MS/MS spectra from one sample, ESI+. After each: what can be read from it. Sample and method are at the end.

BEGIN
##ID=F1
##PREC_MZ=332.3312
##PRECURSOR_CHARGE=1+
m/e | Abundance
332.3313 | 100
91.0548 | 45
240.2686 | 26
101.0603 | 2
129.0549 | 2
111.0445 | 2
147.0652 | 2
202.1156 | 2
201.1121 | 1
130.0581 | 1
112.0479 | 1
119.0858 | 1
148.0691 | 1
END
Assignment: Benzyl-dimethyl-tetradecylammonium, CCCCCCCCCCCCCC[N+](C)(C)Cc1ccccc1 or a close isomer (C23H42N, [M]+). Class: Benzene and substituted derivatives. RT 10.4 min.
Fragment ions: 332.3313 precursor; 240.2686 C16H34N+ loss of C7H8; 91.0548 C7H7+
Structure candidates for C23H42N [M]+, most likely first: Benzyl-dimethyl-tetradecylammonium, CCCCCCCCCCCCCC[N+](C)(C)Cc1ccccc1: 96%; other: 4%

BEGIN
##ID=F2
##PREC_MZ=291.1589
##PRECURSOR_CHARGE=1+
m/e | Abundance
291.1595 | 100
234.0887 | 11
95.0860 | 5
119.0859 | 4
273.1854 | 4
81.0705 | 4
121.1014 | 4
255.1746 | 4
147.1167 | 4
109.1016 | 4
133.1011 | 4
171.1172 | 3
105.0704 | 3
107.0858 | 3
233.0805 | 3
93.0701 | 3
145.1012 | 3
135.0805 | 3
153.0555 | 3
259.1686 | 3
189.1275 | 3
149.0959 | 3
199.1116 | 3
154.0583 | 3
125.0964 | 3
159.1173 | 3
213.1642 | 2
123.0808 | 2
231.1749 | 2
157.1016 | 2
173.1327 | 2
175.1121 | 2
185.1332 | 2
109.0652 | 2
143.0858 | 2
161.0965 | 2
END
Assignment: Likely formula C17H22O4 ([M+H]+, ion C17H23O4+). RT 10.5 min.
Fragment ions: 291.1595 precursor; 234.0887 C13H14O4+•; 233.0805 C13H13O4+ loss of C4H10; 213.1642 C16H21+ loss of CH2O4; 199.1116 C14H15O+ loss of C3H8O3; 189.1275 C13H17O+ loss of C4H6O3; 185.1332 C14H17+ loss of C3H6O4; 175.1121 C12H15O+ loss of C5H8O3; 173.1327 C13H17+ loss of C4H6O4; 171.1172 C13H15+ loss of C4H8O4; 153.0555 C8H9O3+ loss of C9H14O; 149.0959 C10H13O+ loss of C7H10O3; 147.1167 C11H15+ loss of C6H8O4; 143.0858 C11H11+ loss of C6H12O4; 135.0805 C9H11O+ loss of C8H12O3; 125.0964 C8H13O+ loss of C9H10O3; 123.0808 C8H11O+ loss of C9H12O3; 119.0859 C9H11+ loss of C8H12O4; 109.1016 C8H13+ loss of C9H10O4; 109.0652 C7H9O+ loss of C10H14O3; 107.0858 C8H11+ loss of C9H12O4; 105.0704 C8H9+ loss of C9H14O4; 95.0860 C7H11+ loss of C10H12O4; 93.0701 C7H9+ loss of C10H14O4; 81.0705 C6H9+

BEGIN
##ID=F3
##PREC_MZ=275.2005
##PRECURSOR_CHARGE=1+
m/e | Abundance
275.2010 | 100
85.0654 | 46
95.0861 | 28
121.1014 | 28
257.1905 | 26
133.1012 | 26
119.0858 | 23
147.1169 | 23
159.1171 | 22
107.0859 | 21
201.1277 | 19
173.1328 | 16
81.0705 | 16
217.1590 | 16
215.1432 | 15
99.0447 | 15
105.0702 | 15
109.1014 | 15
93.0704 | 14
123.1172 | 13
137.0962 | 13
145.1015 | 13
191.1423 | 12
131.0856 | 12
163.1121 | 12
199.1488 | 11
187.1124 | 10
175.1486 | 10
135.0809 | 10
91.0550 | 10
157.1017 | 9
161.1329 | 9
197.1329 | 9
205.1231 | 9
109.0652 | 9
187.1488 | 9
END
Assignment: Ion formula C18H27O2+; adduct and structure open. RT 10.6 min.
Fragment ions: 275.2010 precursor; 257.1905 C18H25O+ loss of H2O; 217.1590 C15H21O+ loss of C3H6O; 215.1432 C15H19O+ loss of C3H8O; 205.1231 C13H17O2+ loss of C5H10; 201.1277 C14H17O+ loss of C4H10O; 199.1488 C15H19+ loss of C3H8O2; 197.1329 C15H17+ loss of C3H10O2; 187.1488 C14H19+ loss of C4H8O2; 187.1124 C13H15O+ loss of C5H12O; 175.1486 C13H19+ loss of C5H8O2; 173.1328 C13H17+ loss of C5H10O2; 163.1121 C11H15O+ loss of C7H12O; 161.1329 C12H17+ loss of C6H10O2; 147.1169 C11H15+ loss of C7H12O2; 137.0962 C9H13O+ loss of C9H14O; 135.0809 C9H11O+ loss of C9H16O; 131.0856 C10H11+ loss of C8H16O2; 123.1172 C9H15+ loss of C9H12O2; 119.0858 C9H11+ loss of C9H16O2; 109.1014 C8H13+ loss of C10H14O2; 109.0652 C7H9O+ loss of C11H18O; 107.0859 C8H11+ loss of C10H16O2; 105.0702 C8H9+ loss of C10H18O2; 99.0447 C5H7O2+ loss of C13H20; 95.0861 C7H11+ loss of C11H16O2; 93.0704 C7H9+ loss of C11H18O2; 91.0550 C7H7+ loss of C11H20O2; 85.0654 C5H9O+ loss of C13H18O; 81.0705 C6H9+ loss of C12H18O2

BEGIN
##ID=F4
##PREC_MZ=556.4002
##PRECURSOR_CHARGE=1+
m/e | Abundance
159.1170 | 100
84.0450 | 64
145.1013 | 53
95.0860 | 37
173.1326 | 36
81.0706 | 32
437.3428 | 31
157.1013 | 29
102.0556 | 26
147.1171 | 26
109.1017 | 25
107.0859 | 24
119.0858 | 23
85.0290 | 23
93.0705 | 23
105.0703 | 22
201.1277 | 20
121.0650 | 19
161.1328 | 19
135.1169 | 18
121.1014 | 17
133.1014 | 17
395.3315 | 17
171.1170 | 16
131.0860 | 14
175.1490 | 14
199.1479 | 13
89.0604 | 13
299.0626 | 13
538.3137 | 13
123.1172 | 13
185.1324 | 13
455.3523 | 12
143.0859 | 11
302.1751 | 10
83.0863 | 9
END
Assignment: Ion formula C34H54NO5+; adduct and structure open. RT 10.6 min.
Fragment ions: 455.3523 C30H47O3+ loss of C4H7NO2; 437.3428 C30H45O2+ loss of C4H9NO3; 395.3315 C28H43O+ loss of C6H11NO4; 302.1751 C18H24NO3+; 201.1277 C14H17O+; 199.1479 C15H19+; 185.1324 C14H17+; 175.1490 C13H19+; 173.1326 C13H17+; 171.1170 C13H15+; 161.1328 C12H17+; 147.1171 C11H15+; 143.0859 C11H11+; 135.1169 C10H15+; 131.0860 C10H11+; 123.1172 C9H15+; 121.0650 C8H9O+; 119.0858 C9H11+; 109.1017 C8H13+; 107.0859 C8H11+; 105.0703 C8H9+; 102.0556 C4H8NO2+; 95.0860 C7H11+; 93.0705 C7H9+; 85.0290 C4H5O2+; 84.0450 C4H6NO+; 83.0863 C6H11+; 81.0706 C6H9+

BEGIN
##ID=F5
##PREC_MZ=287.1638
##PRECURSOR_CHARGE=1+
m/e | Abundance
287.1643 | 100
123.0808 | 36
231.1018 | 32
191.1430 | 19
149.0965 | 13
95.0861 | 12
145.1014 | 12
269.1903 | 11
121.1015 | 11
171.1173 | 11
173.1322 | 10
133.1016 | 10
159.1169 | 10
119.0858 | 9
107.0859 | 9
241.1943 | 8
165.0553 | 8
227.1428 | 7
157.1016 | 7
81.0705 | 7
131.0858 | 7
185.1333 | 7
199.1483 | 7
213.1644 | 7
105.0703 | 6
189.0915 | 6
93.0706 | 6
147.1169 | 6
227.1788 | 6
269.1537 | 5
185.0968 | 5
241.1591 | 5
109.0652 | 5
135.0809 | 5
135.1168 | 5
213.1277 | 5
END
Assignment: Ion formula C18H23O3+; adduct and structure open. RT 10.6 min.
Fragment ions: 287.1643 precursor; 269.1537 C18H21O2+ loss of H2O; 241.1591 C17H21O+ loss of CH2O2; 231.1018 C14H15O3+ loss of C4H8; 227.1428 C16H19O+ loss of C2H4O2; 213.1644 C16H21+ loss of C2H2O3; 213.1277 C15H17O+ loss of C3H6O2; 199.1483 C15H19+ loss of C3H4O3; 191.1430 C13H19O+ loss of C5H4O2; 189.0915 C12H13O2+ loss of C6H10O; 185.1333 C14H17+ loss of C4H6O3; 185.0968 C13H13O+ loss of C5H10O2; 173.1322 C13H17+ loss of C5H6O3; 171.1173 C13H15+ loss of C5H8O3; 165.0553 C9H9O3+ loss of C9H14; 149.0965 C10H13O+ loss of C8H10O2; 147.1169 C11H15+ loss of C7H8O3; 135.1168 C10H15+ loss of C8H8O3; 135.0809 C9H11O+ loss of C9H12O2; 131.0858 C10H11+ loss of C8H12O3; 123.0808 C8H11O+ loss of C10H12O2; 119.0858 C9H11+ loss of C9H12O3; 109.0652 C7H9O+ loss of C11H14O2; 107.0859 C8H11+ loss of C10H12O3; 105.0703 C8H9+ loss of C10H14O3; 95.0861 C7H11+ loss of C11H12O3; 93.0706 C7H9+ loss of C11H14O3; 81.0705 C6H9+

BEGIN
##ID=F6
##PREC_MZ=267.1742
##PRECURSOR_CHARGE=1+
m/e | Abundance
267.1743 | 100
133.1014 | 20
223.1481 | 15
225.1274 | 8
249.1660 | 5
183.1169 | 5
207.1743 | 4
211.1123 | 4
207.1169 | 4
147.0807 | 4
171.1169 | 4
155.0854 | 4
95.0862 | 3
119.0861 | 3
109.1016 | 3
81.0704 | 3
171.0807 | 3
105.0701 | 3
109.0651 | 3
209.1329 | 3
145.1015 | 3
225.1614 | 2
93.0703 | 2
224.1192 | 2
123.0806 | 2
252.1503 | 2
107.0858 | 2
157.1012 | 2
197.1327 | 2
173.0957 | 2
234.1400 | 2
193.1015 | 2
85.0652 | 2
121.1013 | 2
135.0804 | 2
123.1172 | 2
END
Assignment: Ion formula C19H23O+; adduct and structure open. RT 10.7 min.
Fragment ions: 267.1743 precursor; 225.1274 C16H17O+ loss of C3H6; 224.1192 C16H16O+•; 223.1481 C17H19+ loss of C2H4O; 211.1123 C15H15O+ loss of C4H8; 209.1329 C16H17+ loss of C3H6O; 207.1169 C16H15+ loss of C3H8O; 197.1327 C15H17+ loss of C4H6O; 193.1015 C15H13+ loss of C4H10O; 183.1169 C14H15+ loss of C5H8O; 171.1169 C13H15+ loss of C6H8O; 171.0807 C12H11O+ loss of C7H12; 155.0854 C12H11+ loss of C7H12O; 147.0807 C10H11O+ loss of C9H12; 135.0804 C9H11O+ loss of C10H12; 123.1172 C9H15+ loss of C10H8O; 123.0806 C8H11O+ loss of C11H12; 119.0861 C9H11+ loss of C10H12O; 109.1016 C8H13+ loss of C11H10O; 109.0651 C7H9O+ loss of C12H14; 107.0858 C8H11+ loss of C11H12O; 105.0701 C8H9+ loss of C11H14O; 95.0862 C7H11+ loss of C12H12O; 93.0703 C7H9+ loss of C12H14O; 85.0652 C5H9O+ loss of C14H14; 81.0704 C6H9+ loss of C13H14O

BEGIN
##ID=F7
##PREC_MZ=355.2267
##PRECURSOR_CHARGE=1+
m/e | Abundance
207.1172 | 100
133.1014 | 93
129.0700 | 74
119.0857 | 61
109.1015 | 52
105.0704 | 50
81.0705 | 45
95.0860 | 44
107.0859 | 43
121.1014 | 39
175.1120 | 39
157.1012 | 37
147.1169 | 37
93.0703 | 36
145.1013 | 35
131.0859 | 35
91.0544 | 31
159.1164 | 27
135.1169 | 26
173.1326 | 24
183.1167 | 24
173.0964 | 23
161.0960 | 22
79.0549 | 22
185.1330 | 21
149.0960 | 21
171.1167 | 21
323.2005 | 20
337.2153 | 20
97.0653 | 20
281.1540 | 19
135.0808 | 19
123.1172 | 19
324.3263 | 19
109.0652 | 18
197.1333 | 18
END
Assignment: Unknown. RT 10.7 min.

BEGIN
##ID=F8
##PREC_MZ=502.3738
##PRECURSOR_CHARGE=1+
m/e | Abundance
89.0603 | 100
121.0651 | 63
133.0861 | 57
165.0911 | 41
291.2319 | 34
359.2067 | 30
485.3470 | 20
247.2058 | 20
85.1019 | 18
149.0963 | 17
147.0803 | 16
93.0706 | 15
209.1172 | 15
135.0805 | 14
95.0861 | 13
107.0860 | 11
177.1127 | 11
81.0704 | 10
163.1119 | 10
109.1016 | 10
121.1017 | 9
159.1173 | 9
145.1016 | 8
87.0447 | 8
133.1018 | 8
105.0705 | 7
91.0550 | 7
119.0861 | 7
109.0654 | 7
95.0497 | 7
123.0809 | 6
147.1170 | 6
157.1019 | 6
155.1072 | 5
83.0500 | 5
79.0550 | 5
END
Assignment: Ion formula C27H52NO7+; adduct and structure open. Class: Benzene and substituted derivatives. RT 10.7 min.
Fragment ions: 485.3470 C27H49O7+ loss of NH3; 359.2067 C18H31O7+ loss of C9H21N; 247.2058 C17H27O+; 209.1172 C12H17O3+; 165.0911 C10H13O2+; 163.1119 C11H15O+; 155.1072 C9H15O2+; 149.0963 C10H13O+; 147.1170 C11H15+; 147.0803 C10H11O+; 135.0805 C9H11O+; 123.0809 C8H11O+; 121.0651 C8H9O+; 119.0861 C9H11+; 109.1016 C8H13+; 109.0654 C7H9O+; 107.0860 C8H11+; 105.0705 C8H9+; 95.0861 C7H11+; 95.0497 C6H7O+; 93.0706 C7H9+; 91.0550 C7H7+; 87.0447 C4H7O2+; 85.1019 C6H13+; 83.0500 C5H7O+; 81.0704 C6H9+; 79.0550 C6H7+

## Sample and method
Source given for the study: environmental samples
Acquired on: Q Exactive
Preparation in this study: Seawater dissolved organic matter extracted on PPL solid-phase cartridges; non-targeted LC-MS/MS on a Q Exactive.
Sample metadata: material: seawater dissolved organic matter, PPL extract; setting: California Current Ecosystem, summer 2019; extract: PPL solid-phase extraction
Dataset: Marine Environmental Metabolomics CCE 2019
